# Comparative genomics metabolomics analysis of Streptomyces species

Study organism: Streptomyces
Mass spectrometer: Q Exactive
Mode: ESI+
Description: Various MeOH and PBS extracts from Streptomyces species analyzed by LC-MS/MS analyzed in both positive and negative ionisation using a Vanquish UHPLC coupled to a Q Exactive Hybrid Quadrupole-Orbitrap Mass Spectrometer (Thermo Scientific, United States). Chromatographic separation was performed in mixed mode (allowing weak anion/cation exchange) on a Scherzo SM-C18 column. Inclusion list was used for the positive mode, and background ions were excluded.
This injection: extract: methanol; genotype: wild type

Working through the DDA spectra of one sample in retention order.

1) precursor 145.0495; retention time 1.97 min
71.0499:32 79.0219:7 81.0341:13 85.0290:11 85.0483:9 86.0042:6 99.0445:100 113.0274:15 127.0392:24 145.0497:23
Ion formula C6H9O4+; adduct and structure open. Confidence 1.00.
Peak assignments: 71.0499 C4H7O+ (loss of C2H2O3); 81.0341 C5H5O+ (loss of CH2O2 + H2O); 85.0290 C4H5O2+ (loss of C2H4O2); 99.0445 C5H7O2+ (loss of CH2O2); 127.0392 C6H7O3+ (loss of H2O); 145.0497 C6H9O4+ (precursor)

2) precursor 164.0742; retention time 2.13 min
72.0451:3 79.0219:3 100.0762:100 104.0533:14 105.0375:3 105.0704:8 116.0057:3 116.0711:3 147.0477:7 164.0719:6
Ion formula C6H14NO2S+; adduct and structure open. Confidence 1.00.
Peak assignments: 100.0762 C5H10NO+ (loss of CH4OS); 104.0533 C4H10NS+ (loss of C2H4O2); 147.0477 C6H11O2S+ (loss of NH3)

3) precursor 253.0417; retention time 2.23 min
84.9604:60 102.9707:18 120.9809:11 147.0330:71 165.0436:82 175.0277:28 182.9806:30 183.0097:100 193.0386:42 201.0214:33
Not annotated.

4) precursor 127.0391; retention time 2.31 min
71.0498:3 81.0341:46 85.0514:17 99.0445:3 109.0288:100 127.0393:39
Ion formula C6H7O3+; adduct and structure open. Confidence 1.00.
Peak assignments: 81.0341 C5H5O+ (loss of CH2O2); 109.0288 C6H5O2+ (loss of H2O); 127.0393 C6H7O3+ (precursor)

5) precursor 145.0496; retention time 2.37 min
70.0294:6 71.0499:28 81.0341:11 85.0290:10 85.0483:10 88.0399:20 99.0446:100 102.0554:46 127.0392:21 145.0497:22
Ion formula C6H9O4+; adduct and structure open. Confidence 1.00.
Peak assignments: 71.0499 C4H7O+ (loss of C2H2O3); 81.0341 C5H5O+ (loss of CH2O2 + H2O); 85.0290 C4H5O2+ (loss of C2H4O2); 99.0446 C5H7O2+ (loss of CH2O2); 127.0392 C6H7O3+ (loss of H2O); 145.0497 C6H9O4+ (precursor)

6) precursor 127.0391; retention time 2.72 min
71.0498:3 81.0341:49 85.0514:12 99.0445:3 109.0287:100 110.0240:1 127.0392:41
Ion formula C6H7O3+; adduct and structure open. Confidence 1.00.
Peak assignments: 81.0341 C5H5O+ (loss of CH2O2); 109.0287 C6H5O2+ (loss of H2O); 127.0392 C6H7O3+ (precursor)

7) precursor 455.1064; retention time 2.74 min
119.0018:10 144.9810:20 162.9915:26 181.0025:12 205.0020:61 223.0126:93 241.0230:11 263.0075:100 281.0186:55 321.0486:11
No annotation.

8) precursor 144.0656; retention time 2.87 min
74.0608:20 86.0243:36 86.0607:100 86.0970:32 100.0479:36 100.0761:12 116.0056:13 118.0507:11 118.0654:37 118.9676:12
Ion formula C6H10NO3+; adduct and structure open. Confidence 0.98.
Peak assignments: 74.0608 C3H8NO+ (loss of C3H2O2); 86.0243 C3H4NO2+ (loss of C3H6O); 86.0607 C4H8NO+ (loss of C2H2O2); 100.0761 C5H10NO+ (loss of CO2); 118.0507 C4H8NO3+ (loss of C2H2)
